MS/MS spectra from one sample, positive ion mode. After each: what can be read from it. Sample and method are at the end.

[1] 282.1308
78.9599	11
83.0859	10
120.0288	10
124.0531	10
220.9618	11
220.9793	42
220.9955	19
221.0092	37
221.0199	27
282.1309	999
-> No annotation. Retention time: 12.2 min.

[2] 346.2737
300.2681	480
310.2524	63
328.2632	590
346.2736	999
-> Composition C22H36NO2+; not identified further. (p = 1.00). Retention time: 12.3 min.
Fragment ions: 300.2681 C21H34N+ (loss of CH2O2); 310.2524 C22H32N+ (loss of 2 H2O); 328.2632 C22H34NO+ (loss of H2O); 346.2736 C22H36NO2+ precursor

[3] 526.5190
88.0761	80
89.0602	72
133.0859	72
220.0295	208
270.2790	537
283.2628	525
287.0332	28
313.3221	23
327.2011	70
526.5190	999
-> Composition C33H68NO3+; not identified further. (p = 0.93). Retention time: 13.1 min.
Fragment ions: 270.2790 C17H36NO+; 283.2628 C18H35O2+; 526.5190 C33H68NO3+ precursor

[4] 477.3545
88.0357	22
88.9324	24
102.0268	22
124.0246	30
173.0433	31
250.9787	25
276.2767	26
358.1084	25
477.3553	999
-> Not annotated. Retention time: 12.8 min.

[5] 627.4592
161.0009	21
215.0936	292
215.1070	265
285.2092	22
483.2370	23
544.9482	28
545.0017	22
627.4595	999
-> No confident match or formula. Retention time: 13.3 min.

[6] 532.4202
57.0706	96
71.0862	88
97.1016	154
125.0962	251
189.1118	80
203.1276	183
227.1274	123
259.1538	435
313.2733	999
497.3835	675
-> Ion C29H58NO7+, likely [M+NH4]+ of C29H54O7; structure open. Likely class: Glycerolipids. (p = 1.00). Retention time: 12.3 min.
Candidates for C29H54O7 [M+NH4]+, with the chance of each: CCCCCCCCCCCCCCCC(=O)OCC(CO)OC(=O)CCCCCCCC(=O)OC (in silico), p=5%; CCCCCCCCCCCCCCCC(=O)OC(CO)COC(=O)CCCCCCCC(=O)OC (in silico), p=5%; not listed, p=90%
Fragment ions: 57.0706 C4H9+; 71.0862 C5H11+; 97.1016 C7H13+; 125.0962 C8H13O+; 189.1118 C9H17O4+; 203.1276 C10H19O4+; 227.1274 C12H19O4+; 259.1538 C13H23O5+; 313.2733 C19H37O3+; 497.3835 C29H53O6+ (loss of H2O + NH3)

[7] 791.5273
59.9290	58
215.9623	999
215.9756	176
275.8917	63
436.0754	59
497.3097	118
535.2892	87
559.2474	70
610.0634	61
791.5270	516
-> Unassigned. Retention time: 12.9 min.

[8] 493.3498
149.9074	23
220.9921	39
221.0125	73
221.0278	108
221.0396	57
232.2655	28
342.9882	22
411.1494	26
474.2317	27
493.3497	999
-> No annotation. Retention time: 12.7 min.

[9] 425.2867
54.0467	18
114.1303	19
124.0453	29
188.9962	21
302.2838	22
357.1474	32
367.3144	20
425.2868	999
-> Not annotated. Retention time: 13.0 min.

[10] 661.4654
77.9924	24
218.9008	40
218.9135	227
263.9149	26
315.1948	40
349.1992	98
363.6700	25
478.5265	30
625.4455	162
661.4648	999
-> Unknown. Retention time: 12.9 min.

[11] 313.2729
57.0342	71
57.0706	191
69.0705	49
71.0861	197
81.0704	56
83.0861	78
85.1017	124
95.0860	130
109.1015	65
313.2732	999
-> Composition C19H37O3+; not identified further. Likely class: Glycerolipids. (p = 1.00) Co-elutes with scan 6, which gives this ion as a fragment: possibly formed in the source. Retention time: 12.3 min.
Fragment ions: 57.0342 C3H5O+; 57.0706 C4H9+; 69.0705 C5H9+; 71.0861 C5H11+; 81.0704 C6H9+; 83.0861 C6H11+; 85.1017 C6H13+; 95.0860 C7H11+; 109.1015 C8H13+; 313.2732 C19H37O3+ precursor

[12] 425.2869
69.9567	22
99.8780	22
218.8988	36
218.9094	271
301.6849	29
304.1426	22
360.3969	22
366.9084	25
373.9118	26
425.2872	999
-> No confident match or formula. Retention time: 13.2 min.

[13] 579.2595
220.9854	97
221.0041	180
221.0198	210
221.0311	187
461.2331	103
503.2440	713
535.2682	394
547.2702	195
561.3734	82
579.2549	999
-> Unknown. Retention time: 12.6 min.

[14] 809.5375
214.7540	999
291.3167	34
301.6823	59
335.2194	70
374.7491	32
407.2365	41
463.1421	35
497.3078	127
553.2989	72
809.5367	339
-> No annotation. Retention time: 12.7 min.

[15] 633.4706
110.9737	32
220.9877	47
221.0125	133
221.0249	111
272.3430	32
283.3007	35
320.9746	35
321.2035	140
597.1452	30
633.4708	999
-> No confident match or formula. Retention time: 13.1 min.

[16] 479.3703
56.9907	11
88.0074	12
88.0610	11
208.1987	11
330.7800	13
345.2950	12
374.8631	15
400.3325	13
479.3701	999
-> Unassigned. Retention time: 12.7 min.

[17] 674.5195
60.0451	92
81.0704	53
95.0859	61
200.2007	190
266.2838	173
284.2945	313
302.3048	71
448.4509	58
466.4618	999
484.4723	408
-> Ion C37H72NO9+, likely [M+H]+ of C37H71NO9; structure open. Likely class: Sphingolipids. (p = 0.96). Retention time: 13.3 min.
Fragment ions: 60.0451 C2H6NO+; 81.0704 C6H9+; 95.0859 C7H11+; 200.2007 C12H26NO+; 266.2838 C18H36N+; 284.2945 C18H38NO+; 448.4509 C30H58NO+; 466.4618 C30H60NO2+; 484.4723 C30H62NO3+

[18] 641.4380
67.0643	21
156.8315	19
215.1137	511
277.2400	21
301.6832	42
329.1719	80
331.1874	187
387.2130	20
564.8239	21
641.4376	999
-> Unknown. Retention time: 12.9 min.

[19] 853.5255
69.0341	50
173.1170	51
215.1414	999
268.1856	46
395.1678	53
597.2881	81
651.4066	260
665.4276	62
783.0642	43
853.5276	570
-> No annotation. Retention time: 12.3 min.

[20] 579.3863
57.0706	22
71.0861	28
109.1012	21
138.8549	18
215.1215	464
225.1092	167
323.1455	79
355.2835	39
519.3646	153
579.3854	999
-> Unassigned. Retention time: 12.8 min.

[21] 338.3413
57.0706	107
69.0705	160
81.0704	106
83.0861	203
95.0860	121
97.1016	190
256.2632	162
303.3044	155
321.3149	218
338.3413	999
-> [M+H]+ of FA 22:1 amide, C22H43NO. (p = 0.94). Retention time: 12.8 min.
Fragment ions: 57.0706 C4H9+; 69.0705 C5H9+; 81.0704 C6H9+; 83.0861 C6H11+; 95.0860 C7H11+; 97.1016 C7H13+; 256.2632 C16H34NO+ (loss of C6H10); 303.3044 C22H39+ (loss of H2O + NH3); 321.3149 C22H41O+ (loss of NH3); 338.3413 C22H44NO+ precursor

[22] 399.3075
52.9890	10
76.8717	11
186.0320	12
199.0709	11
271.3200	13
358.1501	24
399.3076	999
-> No annotation. Retention time: 12.8 min.

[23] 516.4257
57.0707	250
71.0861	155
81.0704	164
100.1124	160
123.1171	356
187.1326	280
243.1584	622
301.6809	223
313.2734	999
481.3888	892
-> Ion formula probably C29H58NO6+. Retention time: 12.2 min.
Fragment ions: 57.0707 C4H9+; 71.0861 C5H11+; 81.0704 C6H9+; 123.1171 C9H15+; 187.1326 C10H19O3+; 313.2734 C19H37O3+; 481.3888 C29H53O5+ (loss of H2O + NH3)

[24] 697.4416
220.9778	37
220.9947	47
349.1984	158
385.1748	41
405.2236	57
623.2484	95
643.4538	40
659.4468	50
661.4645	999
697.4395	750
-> Unassigned. Retention time: 12.4 min.

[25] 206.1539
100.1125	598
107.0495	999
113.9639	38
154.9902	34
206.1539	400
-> Ion C13H20NO+, likely [M+H]+ of C13H19NO; structure open. Likely class: Phenols. (p = 0.98). Retention time: 13.2 min.
Candidates for C13H19NO [M+H]+, with the chance of each: 2-[(cyclohexylamino)methyl]phenol, Oc1ccccc1CNC1CCCCC1, p=46%; not listed, p=54%
Fragment ions: 100.1125 C6H14N+; 107.0495 C7H7O+ (loss of C6H13N); 206.1539 C13H20NO+ precursor

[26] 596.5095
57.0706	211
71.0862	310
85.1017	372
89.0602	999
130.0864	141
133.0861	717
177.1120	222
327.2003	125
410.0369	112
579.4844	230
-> Ion C32H70NO8+, likely [M+NH4]+ of C32H66O8; structure open. Likely class: Organooxygen compounds. (p = 0.92). Retention time: 13.4 min.
Candidates for C32H66O8 [M+NH4]+, with the chance of each: CCCCCCCCCCCCCCCCCCOCCOCCOCCOCCOCCOCCOCCO, p=51%; not listed, p=49%
Fragment ions: 57.0706 C4H9+; 71.0862 C5H11+; 85.1017 C6H13+; 579.4844 C32H67O8+ (loss of NH3)

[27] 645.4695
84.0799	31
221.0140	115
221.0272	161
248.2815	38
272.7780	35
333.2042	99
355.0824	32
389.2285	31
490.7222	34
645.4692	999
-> No confident match or formula. Retention time: 13.2 min.

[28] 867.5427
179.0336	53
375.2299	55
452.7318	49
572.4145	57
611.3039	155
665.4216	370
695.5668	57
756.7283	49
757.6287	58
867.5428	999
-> No annotation. Retention time: 12.5 min.

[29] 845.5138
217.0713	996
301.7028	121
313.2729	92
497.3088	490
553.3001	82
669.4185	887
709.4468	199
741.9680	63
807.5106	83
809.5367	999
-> Not annotated. Retention time: 12.2 min.

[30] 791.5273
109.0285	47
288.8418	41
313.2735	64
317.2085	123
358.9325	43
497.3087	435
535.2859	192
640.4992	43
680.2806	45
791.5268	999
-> Unknown. Retention time: 13.2 min.

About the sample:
Species named by the depositors: Synechococcus and Environmental
MS platform: Q-Exactive HF
Study design: An interlaboratory comparison of dissolved organic matter (DOM) samples analysed by LC-MS/MS in one lab. Samples include environmental and Synechococcus-derived DOM extracts, with dilution or mixing series, plus blanks and a QC mix.
Preparation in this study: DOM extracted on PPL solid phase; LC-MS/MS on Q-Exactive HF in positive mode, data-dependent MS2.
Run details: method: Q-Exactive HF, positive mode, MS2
Data set: InterLab DOM Comparison Lab 8 - Raw and mzML files
Tags: InterLab DOM Samples
Accession: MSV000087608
